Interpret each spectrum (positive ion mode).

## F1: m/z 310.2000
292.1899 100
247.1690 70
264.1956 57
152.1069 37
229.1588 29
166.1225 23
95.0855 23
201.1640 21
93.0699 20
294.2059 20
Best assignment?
The ion is C17H28NO4+. (p = 0.92). tR 216 s.
Assigned peaks: 93.0699 = C7H9+; 95.0855 = C7H11+; 152.1069 = C9H14NO+; 166.1225 = C10H16NO+; 201.1640 = C15H21+; 229.1588 = C16H21O+ (CH7NO3 lost); 247.1690 = C16H23O2+ (CH5NO2 lost); 264.1956 = C16H26NO2+ (CH2O2 lost); 292.1899 = C17H26NO3+ (H2O lost)

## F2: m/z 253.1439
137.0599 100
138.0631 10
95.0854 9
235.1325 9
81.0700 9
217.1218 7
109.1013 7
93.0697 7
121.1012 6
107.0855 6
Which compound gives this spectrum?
Ion C14H21O4+, likely [M+H]+ of C14H20O4; structure open. (p = 0.87). tR 217 s.
Assigned peaks: 81.0700 = C6H9+; 93.0697 = C7H9+; 95.0854 = C7H11+; 107.0855 = C8H11+; 109.1013 = C8H13+; 121.1012 = C9H13+; 137.0599 = C8H9O2+; 217.1218 = C14H17O2+ (2 H2O lost); 235.1325 = C14H19O3+ (H2O lost)
Possible structures for C14H20O4 [M+H]+ (probability): 5-hydroxy-1-(4-hydroxy-3-methoxyphenyl)heptan-3-one, CCC(O)CC(=O)CCc1ccc(O)c(OC)c1, p=0.06; butyl 3-(4-hydroxy-3-methoxyphenyl)propanoate, CCCCOC(=O)CCc1ccc(O)c(OC)c1, p=0.05; something else, p=0.89

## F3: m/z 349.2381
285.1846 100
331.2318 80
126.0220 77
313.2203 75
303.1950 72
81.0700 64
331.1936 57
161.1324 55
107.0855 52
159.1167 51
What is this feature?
The ion is C21H33O4+. (p = 0.94). tR 217 s.
Assigned peaks: 81.0700 = C6H9+; 107.0855 = C8H11+; 159.1167 = C12H15+; 161.1324 = C12H17+; 285.1846 = C19H25O2+ (C2H8O2 lost); 303.1950 = C19H27O3+ (C2H6O lost)
Possible structures for C21H32O4 [M+H]+ (probability): Alfadolone, CC12CC(=O)C3C(CCC4CC(O)CCC43C)C1CCC2C(=O)CO, p=0.38; CC(=O)C1(O)CCC2C3CCC4CC(O)CCC4(C)C3C(=O)CC21C, p=0.10; something else, p=0.52

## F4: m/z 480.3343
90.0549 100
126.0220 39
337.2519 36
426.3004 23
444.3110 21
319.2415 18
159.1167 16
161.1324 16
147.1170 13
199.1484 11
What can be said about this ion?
Ion C27H46NO6+, likely [M+H]+ of C27H45NO6; structure open. (p = 0.99). tR 218 s.
Assigned peaks: 90.0549 = C3H8NO2+; 147.1170 = C11H15+; 159.1167 = C12H15+; 161.1324 = C12H17+; 199.1484 = C15H19+; 319.2415 = C24H31+; 337.2519 = C24H33O+; 426.3004 = C27H40NO3+ (3 H2O lost); 444.3110 = C27H42NO4+ (2 H2O lost)

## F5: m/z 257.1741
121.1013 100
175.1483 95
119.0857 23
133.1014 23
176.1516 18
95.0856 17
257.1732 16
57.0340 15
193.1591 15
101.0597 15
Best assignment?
Ion C14H25O4+, likely [M+H]+ of C14H24O4; structure open. (p = 0.94). tR 228 s.
Assigned peaks: 57.0340 = C3H5O+; 95.0856 = C7H11+; 101.0597 = C5H9O2+; 119.0857 = C9H11+; 121.1013 = C9H13+; 133.1014 = C10H13+; 175.1483 = C13H19+ (CH6O4 lost); 193.1591 = C13H21O+ (CH2O2 + H2O lost); 257.1732 = C14H25O4+ (precursor)

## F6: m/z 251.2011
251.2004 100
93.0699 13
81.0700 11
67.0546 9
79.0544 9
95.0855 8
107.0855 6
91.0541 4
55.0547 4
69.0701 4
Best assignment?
Ion C16H27O2+, likely [M+H]+ of C16H26O2; structure open. (p = 0.93). tR 228 s.
Assigned peaks: 55.0547 = C4H7+; 67.0546 = C5H7+; 69.0701 = C5H9+; 79.0544 = C6H7+; 81.0700 = C6H9+; 91.0541 = C7H7+; 93.0699 = C7H9+; 95.0855 = C7H11+; 107.0855 = C8H11+; 251.2004 = C16H27O2+ (precursor)

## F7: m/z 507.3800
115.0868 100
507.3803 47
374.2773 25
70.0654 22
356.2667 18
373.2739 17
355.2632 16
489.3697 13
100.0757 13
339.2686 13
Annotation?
Ion C29H51N2O5+, likely [M+H]+ of C29H50N2O5; structure open. (p = 0.93). tR 232 s.
Assigned peaks: 70.0654 = C4H8N+; 100.0757 = C5H10NO+; 115.0868 = C5H11N2O+; 373.2739 = C24H37O3+; 489.3697 = C29H49N2O4+ (H2O lost); 507.3803 = C29H51N2O5+ (precursor)

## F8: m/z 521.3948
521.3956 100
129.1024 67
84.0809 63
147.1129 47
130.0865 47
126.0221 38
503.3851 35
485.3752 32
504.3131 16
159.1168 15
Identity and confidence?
Ion C30H53N2O5+, likely [M+H]+ of C30H52N2O5; structure open. (p = 0.96). tR 233 s.
Assigned peaks: 84.0809 = C5H10N+; 129.1024 = C6H13N2O+; 130.0865 = C6H12NO2+; 147.1129 = C6H15N2O2+; 159.1168 = C12H15+; 485.3752 = C30H49N2O3+ (2 H2O lost); 503.3851 = C30H51N2O4+ (H2O lost); 521.3956 = C30H53N2O5+ (precursor)

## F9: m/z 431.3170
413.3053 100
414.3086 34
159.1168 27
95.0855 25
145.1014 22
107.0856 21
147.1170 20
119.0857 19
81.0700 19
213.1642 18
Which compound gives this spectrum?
CC(CCCC(CO)C(=O)O)C1CCC2C3C(O)CC4CC(O)CCC4(C)C3CC(O)C12C or a close isomer (C27H46O6, [M+H-2H2O]+). (p = 0.91). tR 236 s.
Assigned peaks: 81.0700 = C6H9+; 95.0855 = C7H11+; 107.0856 = C8H11+; 119.0857 = C9H11+; 145.1014 = C11H13+; 147.1170 = C11H15+; 159.1168 = C12H15+; 213.1642 = C16H21+; 413.3053 = C27H41O3+ (H2O lost)
Possible structures for C27H46O6 [M+H-2H2O]+ (probability): CC(CCCC(CO)C(=O)O)C1CCC2C3C(O)CC4CC(O)CCC4(C)C3CC(O)C12C, p=0.32; CC(CCC(O)C(C)C(=O)O)C1CCC2C3C(O)CC4CC(O)CCC4(C)C3CC(O)C12C, p=0.07; CC(CC(O)CC(C)C1CCC2C3C(O)CC4CC(O)CCC4(C)C3CC(O)C12C)C(=O)O, p=0.04; something else, p=0.57

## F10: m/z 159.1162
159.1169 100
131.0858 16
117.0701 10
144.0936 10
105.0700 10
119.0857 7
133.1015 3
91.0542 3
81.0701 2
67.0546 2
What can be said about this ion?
The ion is C12H15+. May be an in-source fragment. (p = 1.00). tR 238 s.
Assigned peaks: 67.0546 = C5H7+ (C7H8 lost); 81.0701 = C6H9+ (C6H6 lost); 91.0542 = C7H7+ (C5H8 lost); 105.0700 = C8H9+ (C4H6 lost); 117.0701 = C9H9+ (C3H6 lost); 119.0857 = C9H11+ (C3H4 lost); 131.0858 = C10H11+ (C2H4 lost); 133.1015 = C10H13+ (C2H2 lost); 144.0936 = C11H12+•; 159.1169 = C12H15+ (precursor)

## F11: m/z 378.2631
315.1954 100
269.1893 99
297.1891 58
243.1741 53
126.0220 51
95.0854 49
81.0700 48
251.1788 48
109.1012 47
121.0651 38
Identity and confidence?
The ion is C22H36NO4+. (p = 0.99). tR 243 s.
Assigned peaks: 81.0700 = C6H9+; 95.0854 = C7H11+; 109.1012 = C8H13+; 121.0651 = C8H9O+; 243.1741 = C17H23O+; 251.1788 = C19H23+; 269.1893 = C19H25O+; 315.1954 = C20H27O3+ (C2H9NO lost)

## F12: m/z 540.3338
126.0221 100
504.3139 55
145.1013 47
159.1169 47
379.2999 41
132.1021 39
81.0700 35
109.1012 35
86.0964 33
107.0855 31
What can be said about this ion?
Ion formula probably C29H50NO6S+. (p = 0.78). tR 251 s.
Assigned peaks: 81.0700 = C6H9+; 86.0964 = C5H12N+; 107.0855 = C8H11+; 109.1012 = C8H13+; 126.0221 = C2H8NO3S+; 132.1021 = C6H14NO2+; 145.1013 = C11H13+; 159.1169 = C12H15+; 379.2999 = C27H39O+; 504.3139 = C29H46NO4S+ (2 H2O lost)

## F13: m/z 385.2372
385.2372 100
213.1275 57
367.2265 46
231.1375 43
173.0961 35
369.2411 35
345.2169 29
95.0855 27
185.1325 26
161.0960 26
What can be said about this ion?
The ion is C24H33O4+. (p = 1.00). tR 267 s.
Assigned peaks: 95.0855 = C7H11+; 161.0960 = C11H13O+; 173.0961 = C12H13O+; 185.1325 = C14H17+; 213.1275 = C15H17O+; 231.1375 = C15H19O2+; 367.2265 = C24H31O3+ (H2O lost); 385.2372 = C24H33O4+ (precursor)

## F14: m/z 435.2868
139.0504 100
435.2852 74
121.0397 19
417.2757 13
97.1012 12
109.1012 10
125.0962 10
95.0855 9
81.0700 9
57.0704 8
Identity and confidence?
Ion C24H39N2O5+, likely [M+H]+ of C24H38N2O5; structure open. (p = 0.91). tR 268 s.
Assigned peaks: 57.0704 = C4H9+; 81.0700 = C6H9+; 95.0855 = C7H11+; 97.1012 = C7H13+; 109.1012 = C8H13+; 121.0397 = C6H5N2O+; 125.0962 = C8H13O+; 139.0504 = C6H7N2O2+; 417.2757 = C24H37N2O4+ (H2O lost); 435.2852 = C24H39N2O5+ (precursor)

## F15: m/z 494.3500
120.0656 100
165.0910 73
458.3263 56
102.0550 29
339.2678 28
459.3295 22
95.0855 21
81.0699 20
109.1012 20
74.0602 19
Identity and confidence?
Tentative: Thr-UDCA (C28H47NO6, [M+H]+), CC(O)C(NC(=O)CCC(C)C1CCC2C3C(O)CC4CC(O)CCC4(C)C3CCC12C)C(=O)O, or a close isomer. The spectrum does not separate it from Thr-HDCA (CC(O)C(NC(=O)CCC(C)C1CCC2C3CC(O)C4CC(O)CCC4(C)C3CCC12C)C(=O)O). tR 269 s.
Assigned peaks: 81.0699 = C6H9+; 95.0855 = C7H11+; 102.0550 = C4H8NO2+; 109.1012 = C8H13+; 120.0656 = C4H10NO3+; 458.3263 = C28H44NO4+ (2 H2O lost)

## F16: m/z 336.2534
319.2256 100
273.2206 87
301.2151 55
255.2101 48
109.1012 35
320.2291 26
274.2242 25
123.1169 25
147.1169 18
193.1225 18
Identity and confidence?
The ion is C20H34NO3+. Class: Prenol lipids. (p = 1.00). tR 269 s.
Assigned peaks: 109.1012 = C8H13+; 123.1169 = C9H15+; 147.1169 = C11H15+; 193.1225 = C12H17O2+; 255.2101 = C19H27+ (CH7NO3 lost); 273.2206 = C19H29O+ (CH5NO2 lost); 301.2151 = C20H29O2+ (H2O + NH3 lost); 319.2256 = C20H31O3+ (NH3 lost)

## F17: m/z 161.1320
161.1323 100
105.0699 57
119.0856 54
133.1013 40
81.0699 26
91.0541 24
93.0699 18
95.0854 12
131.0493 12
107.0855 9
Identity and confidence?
The ion is C12H17+. (p = 0.99). tR 272 s.
Assigned peaks: 81.0699 = C6H9+ (C6H8 lost); 91.0541 = C7H7+ (C5H10 lost); 93.0699 = C7H9+ (C5H8 lost); 95.0854 = C7H11+ (C5H6 lost); 105.0699 = C8H9+ (C4H8 lost); 107.0855 = C8H11+ (C4H6 lost); 119.0856 = C9H11+ (C3H6 lost); 133.1013 = C10H13+ (C2H4 lost); 161.1323 = C12H17+ (precursor)

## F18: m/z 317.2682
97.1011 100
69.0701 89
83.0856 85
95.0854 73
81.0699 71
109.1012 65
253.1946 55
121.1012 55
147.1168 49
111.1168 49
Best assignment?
Ion C18H37O4+, likely [M+H]+ of C18H36O4; structure open. (p = 0.93). tR 275 s.
Assigned peaks: 69.0701 = C5H9+; 81.0699 = C6H9+; 83.0856 = C6H11+; 95.0854 = C7H11+; 97.1011 = C7H13+; 109.1012 = C8H13+; 111.1168 = C8H15+; 121.1012 = C9H13+; 147.1168 = C11H15+

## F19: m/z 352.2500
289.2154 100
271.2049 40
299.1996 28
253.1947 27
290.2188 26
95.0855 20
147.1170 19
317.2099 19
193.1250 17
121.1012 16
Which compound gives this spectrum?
Ion C20H34NO4+, likely [M+NH4]+ of C20H30O4; structure open. (p = 0.97). tR 276 s.
Assigned peaks: 95.0855 = C7H11+; 121.1012 = C9H13+; 147.1170 = C11H15+; 253.1947 = C19H25+ (CH9NO4 lost); 271.2049 = C19H27O+ (CH7NO3 lost); 289.2154 = C19H29O2+ (CH5NO2 lost); 299.1996 = C20H27O2+ (2 H2O + NH3 lost); 317.2099 = C20H29O3+ (H2O + NH3 lost)

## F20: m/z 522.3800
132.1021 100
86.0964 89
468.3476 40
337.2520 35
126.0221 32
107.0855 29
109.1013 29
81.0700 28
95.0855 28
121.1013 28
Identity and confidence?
Ion C30H52NO6+, likely [M+H]+ of C30H51NO6; structure open. Class: Steroids and steroid derivatives. (p = 0.93). tR 277 s.
Assigned peaks: 81.0700 = C6H9+; 86.0964 = C5H12N+; 95.0855 = C7H11+; 107.0855 = C8H11+; 109.1013 = C8H13+; 121.1013 = C9H13+; 132.1021 = C6H14NO2+; 468.3476 = C30H46NO3+ (3 H2O lost)
Possible structures for C30H51NO6 [M+H]+ (probability): CC(C)CC(NC(=O)CCC(C)C1CCC2C3C(O)C(O)C4CC(O)CCC4(C)C3CCC12C)C(=O)O (in silico), p=0.20; Ile/Leu-gMCA, CCC(C)C(NC(=O)CCC(C)C1CCC2C3C(O)C(O)C4CC(O)CCC4(C)C3CCC12C)C(=O)O (in silico), p=0.03; something else, p=0.77

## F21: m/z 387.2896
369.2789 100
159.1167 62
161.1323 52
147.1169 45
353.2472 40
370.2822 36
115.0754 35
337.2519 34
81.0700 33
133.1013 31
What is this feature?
The ion is C25H39O3+. (p = 1.00). tR 280 s.
Assigned peaks: 81.0700 = C6H9+; 115.0754 = C6H11O2+; 133.1013 = C10H13+; 147.1169 = C11H15+; 159.1167 = C12H15+; 161.1323 = C12H17+; 337.2519 = C24H33O+ (CH6O2 lost); 353.2472 = C24H33O2+ (CH6O lost); 369.2789 = C25H37O2+ (H2O lost)

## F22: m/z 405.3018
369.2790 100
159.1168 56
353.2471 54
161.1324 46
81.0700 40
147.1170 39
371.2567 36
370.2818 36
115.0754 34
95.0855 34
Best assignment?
The ion is C25H41O4+. (p = 1.00). tR 280 s.
Assigned peaks: 81.0700 = C6H9+; 95.0855 = C7H11+; 115.0754 = C6H11O2+; 147.1170 = C11H15+; 159.1168 = C12H15+; 161.1324 = C12H17+; 353.2471 = C24H33O2+ (CH8O2 lost); 369.2790 = C25H37O2+ (2 H2O lost); 371.2567 = C24H35O3+ (CH6O lost)

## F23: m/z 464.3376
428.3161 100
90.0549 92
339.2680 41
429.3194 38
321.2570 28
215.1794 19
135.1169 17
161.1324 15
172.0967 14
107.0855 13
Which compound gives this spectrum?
Neutral formula C27H45NO5 ([M+H]+); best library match Ala-DCA, SMILES CC(NC(=O)CCC(C)C1CCC2C3CCC4CC(O)CCC4(C)C3CC(O)C12C)C(=O)O. The isomer Alanine conjugated chenodeoxycholic acid (CC(NC(=O)CCC(C)C1CCC2C3C(O)CC4CC(O)CCC4(C)C3CCC12C)C(=O)O) fits about as well. tR 281 s.
Assigned peaks: 90.0549 = C3H8NO2+; 107.0855 = C8H11+; 135.1169 = C10H15+; 161.1324 = C12H17+; 172.0967 = C8H14NO3+; 215.1794 = C16H23+; 321.2570 = C24H33+; 339.2680 = C24H35O+; 428.3161 = C27H42NO3+ (2 H2O lost)

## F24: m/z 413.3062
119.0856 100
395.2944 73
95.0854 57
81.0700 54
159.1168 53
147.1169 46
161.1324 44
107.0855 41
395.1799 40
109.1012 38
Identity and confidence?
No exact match. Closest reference: Asiatic Acid, CC1CCC2(C(=O)O)CCC3(C)C(=CCC4C5(C)CC(O)C(O)C(C)(CO)C5CCC43C)C2C1C ([M+H-H2O]+ 471.3469), shifted by -58.0419 (-C3H6O). 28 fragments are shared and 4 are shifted. Ion formula C27H41O3+. The link is tentative. tR 285 s.
Assigned peaks: 81.0700 = C6H9+; 95.0854 = C7H11+; 107.0855 = C8H11+; 109.1012 = C8H13+; 119.0856 = C9H11+; 147.1169 = C11H15+; 159.1168 = C12H15+; 161.1324 = C12H17+; 395.2944 = C27H39O2+ (H2O lost)

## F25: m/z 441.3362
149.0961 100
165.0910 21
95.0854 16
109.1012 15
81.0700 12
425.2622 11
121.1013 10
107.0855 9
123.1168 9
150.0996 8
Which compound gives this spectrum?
The ion is C29H45O3+. (p = 1.00). tR 290 s.
Assigned peaks: 81.0700 = C6H9+; 95.0854 = C7H11+; 107.0855 = C8H11+; 109.1012 = C8H13+; 121.1013 = C9H13+; 123.1168 = C9H15+; 149.0961 = C10H13O+; 165.0910 = C10H13O2+
Possible structures (probability): 13'-hydroxy-alpha-tocotrienol, CC(=CCCC(C)=CCCC(C)=CCCC1(C)CCc2c(C)c(O)c(C)c(C)c2O1)CO as [M+H]+, p=0.10; CC(C)C1=C2C3CCC4C(C)(CCC5C(C)(C)C(O)CCC54C)C3CCC2(C=O)CC1=O as [M+H]+, p=0.06; CC(=CCCC(C)=CCCC(C)=CCCC(C)(O)CCc1c(C)c(O)c(C)c(C)c1O)CO as [M+H-H2O]+, p=0.04; CC1C(=O)CCC2C3(C)CCC4CC5CC(C)(C)CCC5(C)CC4(C)C3C(=O)CC12C=O as [M+H]+, p=0.03; something else, p=0.77

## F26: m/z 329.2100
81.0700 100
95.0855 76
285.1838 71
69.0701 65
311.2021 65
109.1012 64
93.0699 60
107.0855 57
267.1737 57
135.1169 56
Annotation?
Ion formula probably C21H29O3+. (p = 0.66). tR 292 s.
Assigned peaks: 69.0701 = C5H9+; 81.0700 = C6H9+; 93.0699 = C7H9+; 95.0855 = C7H11+; 107.0855 = C8H11+; 109.1012 = C8H13+; 135.1169 = C10H15+; 267.1737 = C19H23O+ (C2H6O2 lost); 285.1838 = C19H25O2+ (C2H4O lost); 311.2021 = C21H27O2+ (H2O lost)

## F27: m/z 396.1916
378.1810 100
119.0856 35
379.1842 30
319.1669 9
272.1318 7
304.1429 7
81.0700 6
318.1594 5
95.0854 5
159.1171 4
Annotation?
Ion formula probably C22H26N3O4+. (p = 0.59). tR 292 s.
Assigned peaks: 81.0700 = C6H9+; 95.0854 = C7H11+; 119.0856 = C9H11+; 159.1171 = C12H15+; 304.1429 = C19H18N3O+ (C3H8O3 lost); 318.1594 = C20H20N3O+ (C2H6O3 lost); 378.1810 = C22H24N3O3+ (H2O lost)

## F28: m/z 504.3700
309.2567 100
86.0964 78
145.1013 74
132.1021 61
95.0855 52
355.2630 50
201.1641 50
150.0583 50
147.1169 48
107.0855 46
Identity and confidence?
Ion C30H50NO5+, likely [M+H]+ of C30H49NO5; structure open. (p = 0.95). tR 297 s.
Assigned peaks: 86.0964 = C5H12N+; 95.0855 = C7H11+; 107.0855 = C8H11+; 132.1021 = C6H14NO2+; 145.1013 = C11H13+; 147.1169 = C11H15+; 201.1641 = C15H21+; 309.2567 = C23H33+; 355.2630 = C24H35O2+
Possible structures for C30H49NO5 [M+H]+ (probability): CC(C)CC(NC(=O)CCC(C)C1CCC2C3CCC4CC(O)CCC4(C)C3CC(=O)C12C)C(=O)O (in silico), p=0.09; CCC(C)C(NC(=O)CCC(C)C1CCC2C3CCC4CC(O)CCC4(C)C3CC(=O)C12C)C(=O)O (in silico), p=0.06; something else, p=0.85

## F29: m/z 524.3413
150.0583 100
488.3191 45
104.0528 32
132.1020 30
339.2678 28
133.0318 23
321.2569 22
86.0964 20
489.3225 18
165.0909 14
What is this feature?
Ion C29H50NO5S+, likely [M+H]+ of C29H49NO5S; structure open. (p = 0.97). tR 298 s.
Assigned peaks: 86.0964 = C5H12N+; 104.0528 = C4H10NS+; 132.1020 = C6H14NO2+; 133.0318 = C5H9O2S+; 150.0583 = C5H12NO2S+; 165.0909 = C10H13O2+; 339.2678 = C24H35O+; 488.3191 = C29H46NO3S+ (2 H2O lost)
Possible structures for C29H49NO5S [M+H]+ (probability): Met-DCA, CSCCC(NC(=O)CCC(C)C1CCC2C3CCC4CC(O)CCC4(C)C3CC(O)C12C)C(=O)O, p=0.22; something else, p=0.78

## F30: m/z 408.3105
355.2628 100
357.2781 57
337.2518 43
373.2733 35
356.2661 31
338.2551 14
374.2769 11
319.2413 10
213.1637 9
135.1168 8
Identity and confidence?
The ion is C24H42NO4+. Class: Steroids and steroid derivatives. (p = 1.00). tR 302 s.
Assigned peaks: 135.1168 = C10H15+; 213.1637 = C16H21+; 319.2413 = C24H31+ (H11NO4 lost); 337.2518 = C24H33O+ (H9NO3 lost); 355.2628 = C24H35O2+ (2 H2O + NH3 lost); 373.2733 = C24H37O3+ (H2O + NH3 lost)

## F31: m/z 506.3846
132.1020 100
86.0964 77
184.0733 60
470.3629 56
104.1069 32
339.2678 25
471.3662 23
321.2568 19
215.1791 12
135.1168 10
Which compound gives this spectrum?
Neutral formula C30H51NO5 ([M+H]+); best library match Ile-DCA, SMILES CCC(C)C(NC(=O)CCC(C)C1CCC2C3CCC4CC(O)CCC4(C)C3CC(O)C12C)C(=O)O. Ambiguous: Ile-CDCA (CCC(C)C(NC(=O)CCC(C)C1CCC2C3C(O)CC4CC(O)CCC4(C)C3CCC12C)C(=O)O) fits too. tR 306 s.
Assigned peaks: 86.0964 = C5H12N+; 132.1020 = C6H14NO2+; 135.1168 = C10H15+; 215.1791 = C16H23+; 470.3629 = C30H48NO3+ (2 H2O lost)

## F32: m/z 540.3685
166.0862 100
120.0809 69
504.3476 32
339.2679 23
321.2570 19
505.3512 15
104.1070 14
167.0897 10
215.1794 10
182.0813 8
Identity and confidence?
Neutral formula C33H49NO5 ([M+H]+); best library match Phe-DCA, SMILES CC(CCC(=O)NC(Cc1ccccc1)C(=O)O)C1CCC2C3CCC4CC(O)CCC4(C)C3CC(O)C12C. The isomer Phenylalanine conjugated chenodeoxycholic acid (CC(CCC(=O)NC(Cc1ccccc1)C(=O)O)C1CCC2C3C(O)CC4CC(O)CCC4(C)C3CCC12C) fits about as well. tR 308 s.
Assigned peaks: 120.0809 = C8H10N+; 166.0862 = C9H12NO2+; 215.1794 = C16H23+; 321.2570 = C24H33+; 339.2679 = C24H35O+; 504.3476 = C33H46NO3+ (2 H2O lost)

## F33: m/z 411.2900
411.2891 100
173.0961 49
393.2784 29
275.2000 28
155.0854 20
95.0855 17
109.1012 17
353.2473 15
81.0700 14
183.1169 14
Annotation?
Level 4: C27H39O3+. tR 312 s.
Assigned peaks: 81.0700 = C6H9+; 95.0855 = C7H11+; 109.1012 = C8H13+; 155.0854 = C12H11+; 173.0961 = C12H13O+; 183.1169 = C14H15+; 275.2000 = C18H27O2+; 353.2473 = C24H33O2+ (C3H6O lost); 393.2784 = C27H37O2+ (H2O lost); 411.2891 = C27H39O3+ (precursor)

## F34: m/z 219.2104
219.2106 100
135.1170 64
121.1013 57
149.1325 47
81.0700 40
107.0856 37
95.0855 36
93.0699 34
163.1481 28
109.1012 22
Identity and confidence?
The ion is C16H27+. (p = 1.00). tR 313 s.
Assigned peaks: 81.0700 = C6H9+; 93.0699 = C7H9+; 95.0855 = C7H11+; 107.0856 = C8H11+; 109.1012 = C8H13+; 121.1013 = C9H13+ (C7H14 lost); 135.1170 = C10H15+ (C6H12 lost); 149.1325 = C11H17+ (C5H10 lost); 163.1481 = C12H19+ (C4H8 lost); 219.2106 = C16H27+ (precursor)

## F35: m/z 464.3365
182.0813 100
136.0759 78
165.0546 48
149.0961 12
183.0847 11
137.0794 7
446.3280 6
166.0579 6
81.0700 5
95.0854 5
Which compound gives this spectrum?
Ion C27H46NO5+, likely [M+H]+ of C27H45NO5; structure open. (p = 0.98). tR 316 s.
Assigned peaks: 81.0700 = C6H9+; 95.0854 = C7H11+; 136.0759 = C8H10NO+; 149.0961 = C10H13O+; 165.0546 = C9H9O3+; 182.0813 = C9H12NO3+; 446.3280 = C27H44NO4+ (H2O lost)

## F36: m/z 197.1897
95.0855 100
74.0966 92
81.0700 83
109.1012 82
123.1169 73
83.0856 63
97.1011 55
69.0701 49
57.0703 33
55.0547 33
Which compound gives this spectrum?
The ion is C13H25O+. (p = 0.92). tR 317 s.
Assigned peaks: 55.0547 = C4H7+; 57.0703 = C4H9+; 69.0701 = C5H9+; 81.0700 = C6H9+; 83.0856 = C6H11+; 95.0855 = C7H11+; 97.1011 = C7H13+; 109.1012 = C8H13+ (C5H12O lost); 123.1169 = C9H15+ (C4H10O lost)

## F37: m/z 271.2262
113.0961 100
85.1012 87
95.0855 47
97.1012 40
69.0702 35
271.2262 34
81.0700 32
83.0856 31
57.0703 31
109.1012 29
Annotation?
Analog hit: 9,10-Dihydroxystearic acid | CCCCCCCCC(O)C(O)CCCCCCCC(=O)O | [M+H-H2O]+ | delta -28.0313 | -C2H4. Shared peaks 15, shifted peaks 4. That gives C16H31O3+. Treat the relationship as a lead only. tR 318 s.
Assigned peaks: 57.0703 = C4H9+; 69.0702 = C5H9+; 81.0700 = C6H9+; 83.0856 = C6H11+; 85.1012 = C6H13+; 95.0855 = C7H11+; 97.1012 = C7H13+; 109.1012 = C8H13+; 113.0961 = C7H13O+; 271.2262 = C16H31O3+ (precursor)

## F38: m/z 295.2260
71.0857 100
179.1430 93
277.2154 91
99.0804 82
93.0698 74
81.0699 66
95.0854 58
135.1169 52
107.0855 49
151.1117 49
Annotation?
Lipid FA 18:3;O (C18H30O3, [M+H]+), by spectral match. The places of the oxygens and of any double bond are not determined. tR 319 s.
Assigned peaks: 71.0857 = C5H11+; 81.0699 = C6H9+; 93.0698 = C7H9+; 95.0854 = C7H11+; 99.0804 = C6H11O+; 107.0855 = C8H11+; 135.1169 = C10H15+; 151.1117 = C10H15O+; 179.1430 = C12H19O+; 277.2154 = C18H29O2+ (H2O lost)

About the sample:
Organism or sample type: Mus musculus
Acquired on: Q Exactive
Material: feces
Medium: high-fat diet
Genotype: Ldlr knockout
Health: healthy
Method: RPLC positive mode Q Exactive
Treatment: air (control)
Time: age 14 weeks
Project: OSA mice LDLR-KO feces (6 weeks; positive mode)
